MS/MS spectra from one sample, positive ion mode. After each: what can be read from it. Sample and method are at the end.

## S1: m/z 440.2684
(57.0704,65) [C4H9+]
(71.0859,100) [C5H11+]
(81.0701,30) [C6H9+]
(89.0598,18) [C4H9O2+]
(95.0856,31) [C7H11+]
(99.0078,24) [C4H3O3+]
(107.0856,25) [C8H11+]
(109.1013,36) [C8H13+]
(121.1012,24) [C9H13+]
(123.1169,18) [C9H15+]
(135.1169,22) [C10H15+]
(149.0963,26) [C10H13O+]
(180.9803,33) [C4H5O6S+]
(198.9908,83) [C4H7O7S+]
Interpretation: Ion C20H42NO7S+, likely [M+NH4]+ of C20H38O7S; structure open. Estimated probability 0.96. Retention 330 s.

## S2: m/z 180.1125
(59.0609,19) [C2H7N2+ loss of C7H7NO]
(97.0763,15) [C5H9N2+ loss of C4H5NO]
(116.9719,40)
(121.0758,23) [C7H9N2+ loss of C2H5NO]
(136.0872,11) [C7H10N3+ loss of C2H4O]
(137.1070,12) [C8H13N2+ loss of HNCO]
(138.1024,55) [C7H12N3+ loss of C2H2O]
(139.0863,15) [C7H11N2O+ loss of C2H3N]
(139.0976,22)
(139.1231,9)
(139.9881,20)
(162.1021,12) [C9H12N3+ loss of H2O]
(164.0816,20) [C8H10N3O+ loss of CH4]
(180.1129,100) [C9H14N3O+ (precursor)]
Interpretation: Composition C9H14N3O+; not identified further. Estimated probability 0.99. Retention 456 s.

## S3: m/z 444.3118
(81.0701,27) [C6H9+]
(95.0856,31) [C7H11+]
(107.0856,24) [C8H11+]
(109.1013,42) [C8H13+]
(121.1014,20) [C9H13+]
(145.1013,18) [C11H13+]
(149.0964,100) [C10H13O+]
(159.1171,20) [C12H15+]
(189.1276,36) [C13H17O+]
(251.1796,20) [C19H23+ loss of C8H19NO4]
(380.2957,20) [C26H38NO+ loss of CH2O2 + H2O]
(426.3006,67) [C27H40NO3+ loss of H2O]
(427.3062,20)
(444.3123,48) [C27H42NO4+ (precursor)]
Interpretation: Composition C27H42NO4+; not identified further. Estimated probability 0.96. Retention 290 s.

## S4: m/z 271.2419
(69.0702,23) [C5H9+]
(81.0701,27) [C6H9+ loss of C14H22]
(95.0856,30) [C7H11+ loss of C13H20]
(107.0855,19) [C8H11+ loss of C12H20]
(109.1012,48) [C8H13+ loss of C12H18]
(111.1172,21) [C8H15+ loss of C12H16]
(123.1169,37) [C9H15+ loss of C11H16]
(133.1013,37) [C10H13+ loss of C10H18]
(161.1329,34) [C12H17+ loss of C8H14]
(175.1485,52) [C13H19+ loss of C7H12]
(187.1480,25) [C14H19+ loss of C6H12]
(215.1799,22) [C16H23+ loss of C4H8]
(230.1409,18)
(271.2421,100) [C20H31+ (precursor)]
Interpretation: Composition C20H31+; not identified further. Estimated probability 1.00. Retention 342 s.

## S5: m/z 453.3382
(81.0702,73) [C6H9+]
(95.0857,90) [C7H11+]
(107.0857,88) [C8H11+]
(109.1013,77) [C8H13+]
(119.0858,70) [C9H11+]
(121.1013,63) [C9H13+]
(133.1014,69) [C10H13+]
(145.1014,66) [C11H13+]
(147.1169,60) [C11H15+]
(159.1171,63) [C12H15+]
(187.1484,90) [C14H19+]
(189.1640,65) [C14H21+]
(201.1639,100) [C15H21+]
(205.1591,68) [C14H21O+]
Interpretation: Composition C30H45O3+; not identified further. Estimated probability 1.00. Retention 280 s.

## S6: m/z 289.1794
(60.0449,22)
(81.0701,21) [C6H9+]
(95.0857,31) [C7H11+ loss of C11H14O3]
(109.1013,30) [C8H13+ loss of C10H12O3]
(133.0650,22) [C9H9O+ loss of C9H16O2]
(147.0806,92) [C10H11O+ loss of C8H14O2]
(149.0963,19) [C10H13O+ loss of C8H12O2]
(159.0807,24) [C11H11O+ loss of C7H14O2]
(215.1797,20) [C16H23+ loss of C2H2O3]
(229.1590,81) [C16H21O+ loss of C2H4O2]
(243.1745,57) [C17H23O+ loss of CH2O2]
(270.2791,19)
(271.2054,23)
(289.1795,100) [C18H25O3+ (precursor)]
Interpretation: Composition C18H25O3+; not identified further. Estimated probability 1.00. Retention 292 s.

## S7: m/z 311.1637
(195.1170,8) [C15H15+ loss of C5H8O3]
(222.1042,12) [C16H14O+•]
(223.1120,45) [C16H15O+ loss of C4H8O2]
(224.1162,9)
(225.1277,11) [C16H17O+ loss of C4H6O2]
(237.1636,3)
(250.1354,4)
(265.1587,83) [C19H21O+ loss of CH2O2]
(266.1621,18)
(267.1743,20) [C19H23O+ loss of CO2]
(268.1778,4)
(283.1692,100) [C19H23O2+ loss of CO]
(284.1724,24)
(311.1638,38) [C20H23O3+ (precursor)]
Interpretation: Composition C20H23O3+; not identified further. Estimated probability 0.97. Retention 313 s.

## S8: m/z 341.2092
(95.0856,2)
(109.1015,2)
(121.1010,1)
(131.0855,1)
(133.1010,2)
(145.1012,1)
(173.1326,5) [C13H17+ loss of C7H13NaO3]
(255.2108,2)
(301.2146,2)
(323.1982,100) [C20H28NaO2+ loss of H2O]
(324.2016,24)
(341.2092,68) [C20H30NaO3+ (precursor)]
Interpretation: Composition C20H30NaO3+; not identified further. Estimated probability 0.96. Retention 310 s.

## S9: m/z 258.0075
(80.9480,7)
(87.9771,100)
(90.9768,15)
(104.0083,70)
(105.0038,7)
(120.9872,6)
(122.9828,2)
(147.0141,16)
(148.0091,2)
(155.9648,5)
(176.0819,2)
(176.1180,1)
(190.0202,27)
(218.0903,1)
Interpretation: Not annotated. Retention 428 s.

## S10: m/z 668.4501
(109.1013,43) [C8H13+]
(123.1168,35) [C9H15+]
(133.1014,51) [C10H13+]
(147.1170,36) [C11H15+]
(149.0966,38) [C10H13O+]
(173.1329,81) [C13H17+]
(253.1949,73) [C19H25+]
(255.2106,38) [C19H27+]
(269.1906,40) [C19H25O+]
(271.2056,81) [C19H27O+]
(299.2003,54) [C20H27O2+]
(301.2157,100) [C20H29O2+]
(315.1950,64) [C20H27O3+]
(317.2116,70) [C20H29O3+]
Interpretation: Ion C40H62NO7+, likely [M+NH4]+ of C40H58O7; structure open. Estimated probability 0.93. Retention 337 s.

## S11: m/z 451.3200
(69.0703,16) [C5H9+]
(81.0701,27) [C6H9+]
(93.0699,17) [C7H9+]
(95.0856,21) [C7H11+]
(107.0856,14) [C8H11+]
(109.1013,27) [C8H13+]
(121.1014,14) [C9H13+]
(123.1170,16) [C9H15+]
(133.1013,34) [C10H13+]
(135.1171,28) [C10H15+]
(151.0755,21) [C9H11O2+]
(171.0807,27) [C12H11O+]
(173.1327,27) [C13H17+]
(451.3228,100) [C30H43O3+ (precursor)]
Interpretation: Composition C30H43O3+; not identified further. Estimated probability 0.99. Retention 334 s.

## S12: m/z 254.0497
(61.9377,7)
(64.9778,16)
(77.0784,8)
(87.0442,40) [C4H7O2+ loss of C4H4ClF2N3]
(152.0070,20) [C5H5ClF2N+ loss of C3H6N2O2]
(156.1855,10)
(172.0866,15)
(177.9858,14) [C6H3ClF2NO+ loss of C2H8N2O]
(194.0549,17)
(195.0125,100) [C6H6ClF2N2O+ loss of C2H5NO]
(212.0406,12) [C6H9ClF2N3O+ loss of C2H2O]
(213.0773,9)
Interpretation: Level 4: C8H10ClF2N3O2 | [M+H]+. Retention 405 s.

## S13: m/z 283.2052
(57.0704,2) [C4H9+]
(69.0702,2) [C5H9+]
(81.0702,3) [C6H9+]
(95.0857,3) [C7H11+ loss of C13H16O]
(109.1012,2) [C8H13+ loss of C12H14O]
(131.0856,3) [C10H11+ loss of C10H16O]
(133.1013,2) [C10H13+ loss of C10H14O]
(145.1013,39) [C11H13+ loss of C9H14O]
(146.1047,5)
(147.1171,4) [C11H15+ loss of C9H12O]
(159.1171,3) [C12H15+ loss of C8H12O]
(225.1639,2) [C17H21+ loss of C3H6O]
(242.2847,4)
(283.2055,100) [C20H27O+ (precursor)]
Interpretation: Composition C20H27O+; not identified further. Estimated probability 1.00. Retention 303 s.
Ranked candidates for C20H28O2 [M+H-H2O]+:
CC(C)(O)c1ccc2c(c1)CCC1C(C)(C=O)CCCC21C 0.13
dehydroabietic acid, CC(C)c1ccc2c(c1)CCC1C(C)(C(=O)O)CCCC21C 0.07
CC(C)(O)c1ccc2c(c1)CCC1C(C)(C)C(=O)CCC21C 0.03
other 0.77

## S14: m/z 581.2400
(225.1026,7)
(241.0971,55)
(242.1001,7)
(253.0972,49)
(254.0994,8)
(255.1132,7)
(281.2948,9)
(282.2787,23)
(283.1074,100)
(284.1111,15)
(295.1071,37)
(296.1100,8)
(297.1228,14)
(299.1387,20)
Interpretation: No annotation. Retention 356 s.

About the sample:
Sample origin: Rattus norvegicus
Instrument: Q Exactive
Sample: material: feces
Project: ONR RatStudy
MassIVE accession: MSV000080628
